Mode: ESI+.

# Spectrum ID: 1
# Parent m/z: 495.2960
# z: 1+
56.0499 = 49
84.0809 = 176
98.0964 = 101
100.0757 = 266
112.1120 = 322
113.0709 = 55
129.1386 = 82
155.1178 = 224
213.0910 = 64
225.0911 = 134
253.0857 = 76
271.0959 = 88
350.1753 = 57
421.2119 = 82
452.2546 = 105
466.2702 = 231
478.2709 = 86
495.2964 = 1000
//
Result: Likely formula C28H38N4O4 ([M+H]+, ion C28H39N4O4+). Likely class: Macrolactams. It comes off at 149 s.
Assigned peaks: m/z 495.2964 precursor; m/z 478.2709 C28H36N3O4+ (NH3 lost); m/z 466.2702 C27H36N3O4+ (CH3N lost); m/z 452.2546 C26H34N3O4+ (C2H5N lost); m/z 421.2119 C25H29N2O4+ (C3H10N2 lost); m/z 350.1753 C22H24NO3+; m/z 271.0959 C16H15O4+; m/z 253.0857 C16H13O3+; m/z 225.0911 C15H13O2+; m/z 213.0910 C14H13O2+; m/z 155.1178 C8H15N2O+; m/z 129.1386 C7H17N2+; m/z 113.0709 C5H9N2O+; m/z 112.1120 C7H14N+; m/z 100.0757 C5H10NO+; m/z 98.0964 C6H12N+; m/z 84.0809 C5H10N+; m/z 56.0499 C3H6N+
Ranked candidates for C28H38N4O4 [M+H]+: O=C1CC2NCCCNCCCCN(CCCN1)C(=O)CCc1ccc(O)c(c1)Oc1ccc2cc1 (in silico), p=18%; other, p=82%

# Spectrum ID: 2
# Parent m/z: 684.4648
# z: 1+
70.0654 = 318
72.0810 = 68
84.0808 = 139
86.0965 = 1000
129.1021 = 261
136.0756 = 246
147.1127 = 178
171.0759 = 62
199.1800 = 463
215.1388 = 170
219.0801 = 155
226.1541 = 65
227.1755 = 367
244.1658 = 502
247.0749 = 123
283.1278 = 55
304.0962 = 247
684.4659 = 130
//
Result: Likely formula C33H61N7O8 ([M+H]+, ion C33H62N7O8+). Likely class: Polypeptides. It comes off at 154 s.
Assigned peaks: m/z 684.4659 precursor; m/z 304.0962 C19H14NO3+; m/z 283.1278 C13H19N2O5+; m/z 247.0749 C17H11O2+; m/z 244.1658 C11H22N3O3+; m/z 227.1755 C12H23N2O2+; m/z 226.1541 C11H20N3O2+; m/z 219.0801 C16H11O+; m/z 215.1388 C10H19N2O3+; m/z 199.1800 C11H23N2O+; m/z 171.0759 C7H11N2O3+; m/z 147.1127 C6H15N2O2+; m/z 136.0756 C8H10NO+; m/z 129.1021 C6H13N2O+; m/z 86.0965 C5H12N+; m/z 84.0808 C5H10N+; m/z 72.0810 C4H10N+; m/z 70.0654 C4H8N+

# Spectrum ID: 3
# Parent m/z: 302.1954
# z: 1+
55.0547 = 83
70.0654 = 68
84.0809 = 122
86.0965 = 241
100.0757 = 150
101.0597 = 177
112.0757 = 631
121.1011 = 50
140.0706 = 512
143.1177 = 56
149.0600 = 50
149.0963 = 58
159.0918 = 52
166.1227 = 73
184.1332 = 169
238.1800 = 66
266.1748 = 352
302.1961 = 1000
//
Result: Likely formula C15H27NO5 ([M+H]+, ion C15H28NO5+). It comes off at 156 s.
Assigned peaks: m/z 302.1961 precursor; m/z 266.1748 C15H24NO3+ (2 H2O lost); m/z 238.1800 C14H24NO2+ (CH2O2 + H2O lost); m/z 184.1332 C10H18NO2+; m/z 166.1227 C10H16NO+; m/z 149.0963 C10H13O+; m/z 149.0600 C9H9O2+; m/z 140.0706 C7H10NO2+; m/z 121.1011 C9H13+; m/z 112.0757 C6H10NO+; m/z 101.0597 C5H9O2+; m/z 100.0757 C5H10NO+; m/z 86.0965 C5H12N+; m/z 84.0809 C5H10N+; m/z 70.0654 C4H8N+; m/z 55.0547 C4H7+

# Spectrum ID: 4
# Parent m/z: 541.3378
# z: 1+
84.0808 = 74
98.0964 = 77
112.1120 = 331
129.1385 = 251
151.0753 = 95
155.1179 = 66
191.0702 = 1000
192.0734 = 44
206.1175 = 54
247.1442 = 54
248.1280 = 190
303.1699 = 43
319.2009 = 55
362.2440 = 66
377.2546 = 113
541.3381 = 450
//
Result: Likely formula C30H44N4O5 ([M+H]+, ion C30H45N4O5+). It comes off at 155 s.
Assigned peaks: m/z 541.3381 precursor; m/z 377.2546 C20H33N4O3+; m/z 362.2440 C20H32N3O3+; m/z 319.2009 C18H27N2O3+; m/z 303.1699 C17H23N2O3+; m/z 248.1280 C14H18NO3+; m/z 247.1442 C14H19N2O2+; m/z 206.1175 C12H16NO2+; m/z 191.0702 C11H11O3+; m/z 155.1179 C8H15N2O+; m/z 151.0753 C9H11O2+; m/z 129.1385 C7H17N2+; m/z 112.1120 C7H14N+; m/z 98.0964 C6H12N+; m/z 84.0808 C5H10N+

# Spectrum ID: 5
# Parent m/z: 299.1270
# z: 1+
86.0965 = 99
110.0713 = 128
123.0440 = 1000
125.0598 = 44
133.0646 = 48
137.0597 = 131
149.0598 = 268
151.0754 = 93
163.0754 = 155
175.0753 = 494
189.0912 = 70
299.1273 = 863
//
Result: The ion is C18H19O4+. It comes off at 151 s.
Assigned peaks: m/z 299.1273 precursor; m/z 189.0912 C12H13O2+; m/z 175.0753 C11H11O2+; m/z 163.0754 C10H11O2+; m/z 151.0754 C9H11O2+; m/z 149.0598 C9H9O2+; m/z 137.0597 C8H9O2+; m/z 133.0646 C9H9O+; m/z 125.0598 C7H9O2+; m/z 123.0440 C7H7O2+

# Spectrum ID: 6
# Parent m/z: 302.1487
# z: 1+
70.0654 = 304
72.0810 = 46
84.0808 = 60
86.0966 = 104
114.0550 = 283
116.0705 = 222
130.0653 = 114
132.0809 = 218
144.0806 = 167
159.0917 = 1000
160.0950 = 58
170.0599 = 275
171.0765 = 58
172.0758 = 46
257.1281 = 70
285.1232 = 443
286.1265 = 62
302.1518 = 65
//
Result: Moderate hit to trp-pro, NC(Cc1c[nH]c2ccccc12)C(=O)N1CCCC1C(=O)O; C16H19N3O3 as [M+H]+. The formula is firmer than the structure. Belongs to Organic acids and derivatives > Carboxylic acids and derivatives. It comes off at 149 s.
Assigned peaks: m/z 302.1518 precursor; m/z 285.1232 C16H17N2O3+ (NH3 lost); m/z 257.1281 C15H17N2O2+ (CH3NO lost); m/z 170.0599 C11H8NO+; m/z 159.0917 C10H11N2+; m/z 144.0806 C10H10N+; m/z 132.0809 C9H10N+

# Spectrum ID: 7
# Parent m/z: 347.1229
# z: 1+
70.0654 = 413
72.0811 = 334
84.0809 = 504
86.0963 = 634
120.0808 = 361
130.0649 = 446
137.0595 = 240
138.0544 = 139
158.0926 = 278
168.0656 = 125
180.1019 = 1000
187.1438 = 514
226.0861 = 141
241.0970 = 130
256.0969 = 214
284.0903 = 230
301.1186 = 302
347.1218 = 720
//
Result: Tentative composition C17H19N2O6+. It comes off at 151 s.
Assigned peaks: m/z 347.1218 precursor; m/z 301.1186 C16H17N2O4+ (CH2O2 lost); m/z 256.0969 C15H14NO3+ (C2H5NO3 lost); m/z 241.0970 C14H13N2O2+; m/z 226.0861 C14H12NO2+; m/z 180.1019 C10H14NO2+; m/z 168.0656 C8H10NO3+; m/z 138.0544 C7H8NO2+; m/z 137.0595 C8H9O2+; m/z 130.0649 C9H8N+; m/z 120.0808 C8H10N+; m/z 86.0963 C5H12N+; m/z 84.0809 C5H10N+; m/z 72.0811 C4H10N+; m/z 70.0654 C4H8N+

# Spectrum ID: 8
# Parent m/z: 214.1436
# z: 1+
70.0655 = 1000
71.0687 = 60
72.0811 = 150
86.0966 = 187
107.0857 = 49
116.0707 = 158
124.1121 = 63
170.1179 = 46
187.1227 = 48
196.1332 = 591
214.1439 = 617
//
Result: The ion is C11H20NO3+. It comes off at 157 s.
Assigned peaks: m/z 214.1439 precursor; m/z 196.1332 C11H18NO2+ (H2O lost); m/z 170.1179 C9H16NO2+ (C2H4O lost); m/z 124.1121 C8H14N+ (C3H6O3 lost); m/z 116.0707 C5H10NO2+ (C6H10O lost); m/z 107.0857 C8H11+; m/z 86.0966 C5H12N+; m/z 72.0811 C4H10N+; m/z 70.0655 C4H8N+

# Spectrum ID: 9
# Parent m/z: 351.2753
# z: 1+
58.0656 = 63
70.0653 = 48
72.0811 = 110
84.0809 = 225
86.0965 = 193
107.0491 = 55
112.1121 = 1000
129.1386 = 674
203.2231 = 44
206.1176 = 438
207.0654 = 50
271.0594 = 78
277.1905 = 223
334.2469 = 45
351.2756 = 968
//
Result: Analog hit: FA 8:2;O amide of spermine | [M+H-H2O]+ | delta +27.9949 | +CO. Ion formula C19H35N4O2+. The link is tentative. It comes off at 155 s.
Assigned peaks: m/z 351.2756 precursor; m/z 277.1905 C16H25N2O2+ (C3H10N2 lost); m/z 206.1176 C12H16NO2+; m/z 129.1386 C7H17N2+; m/z 112.1121 C7H14N+; m/z 84.0809 C5H10N+; m/z 72.0811 C4H10N+; m/z 58.0656 C3H8N+

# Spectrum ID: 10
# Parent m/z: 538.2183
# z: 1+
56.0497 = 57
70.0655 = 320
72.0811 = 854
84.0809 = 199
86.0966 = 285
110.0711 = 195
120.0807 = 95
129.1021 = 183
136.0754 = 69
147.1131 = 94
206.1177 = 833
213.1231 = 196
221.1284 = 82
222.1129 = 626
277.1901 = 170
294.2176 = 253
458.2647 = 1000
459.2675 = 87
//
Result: Likely formula C25H35N3O8S ([M+H]+, ion C25H36N3O8S+). It comes off at 149 s.
Assigned peaks: m/z 458.2647 C25H36N3O5+ (SO3 lost); m/z 294.2176 C16H28N3O2+; m/z 277.1901 C16H25N2O2+; m/z 222.1129 C12H16NO3+; m/z 221.1284 C12H17N2O2+; m/z 213.1231 C10H17N2O3+; m/z 206.1177 C12H16NO2+; m/z 147.1131 C6H15N2O2+; m/z 136.0754 C8H10NO+; m/z 129.1021 C6H13N2O+; m/z 120.0807 C8H10N+; m/z 110.0711 C5H8N3+; m/z 86.0966 C5H12N+; m/z 84.0809 C5H10N+; m/z 72.0811 C4H10N+; m/z 70.0655 C4H8N+; m/z 56.0497 C3H6N+

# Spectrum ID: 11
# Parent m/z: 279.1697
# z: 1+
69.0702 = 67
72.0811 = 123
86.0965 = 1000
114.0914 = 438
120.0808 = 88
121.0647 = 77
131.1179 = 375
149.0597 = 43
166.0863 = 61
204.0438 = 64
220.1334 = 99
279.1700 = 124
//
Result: Likely formula C15H22N2O3 ([M+H]+, ion C15H23N2O3+). Likely class: Carboxylic acids and derivatives. It comes off at 153 s.
Assigned peaks: m/z 279.1700 precursor; m/z 220.1334 C13H18NO2+ (C2H5NO lost); m/z 166.0863 C9H12NO2+; m/z 149.0597 C9H9O2+; m/z 131.1179 C6H15N2O+; m/z 121.0647 C8H9O+; m/z 120.0808 C8H10N+; m/z 114.0914 C6H12NO+; m/z 86.0965 C5H12N+; m/z 72.0811 C4H10N+; m/z 69.0702 C5H9+
Ranked candidates for C15H22N2O3 [M+H]+: H-Ile-Phe, CCC(C)C(N)C(=O)NC(Cc1ccccc1)C(=O)O, p=16%; H-Leu-Phe-OH, CC(C)CC(N)C(=O)NC(Cc1ccccc1)C(=O)O, p=12%; other, p=72%

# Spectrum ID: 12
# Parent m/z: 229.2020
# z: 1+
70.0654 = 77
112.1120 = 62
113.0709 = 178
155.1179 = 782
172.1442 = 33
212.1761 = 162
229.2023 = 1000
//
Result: Likely formula C11H24N4O ([M+H]+, ion C11H25N4O+). It comes off at 149 s.
Assigned peaks: m/z 229.2023 precursor; m/z 212.1761 C11H22N3O+ (NH3 lost); m/z 172.1442 C8H18N3O+ (C3H7N lost); m/z 155.1179 C8H15N2O+ (C3H10N2 lost); m/z 113.0709 C5H9N2O+; m/z 112.1120 C7H14N+; m/z 70.0654 C4H8N+
Ranked candidates for C11H24N4O [M+H]+: NCCCNCCCCN1CCCNC1=O (in silico), p=15%; N-(3-aminopropyl)-N'-(3-isocyanatopropyl)butane-1,4-diamine, NCCCNCCCCNCCCN=C=O, p=3%; other, p=82%

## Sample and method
Sample origin: Homo sapiens
Instrument: Q Exactive
Preparation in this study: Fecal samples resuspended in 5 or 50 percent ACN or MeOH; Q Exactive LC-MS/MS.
Study design: A practice dataset for characterizing human fecal extracts. Feces were resuspended in different solvents (acetonitrile or methanol) at two concentrations (5 and 50), with solvent controls, blank injections, washes and a standard mix.
Sample: extract: 50% acetonitrile; material: feces
Dataset: Fecal characterization test dataset
Accession: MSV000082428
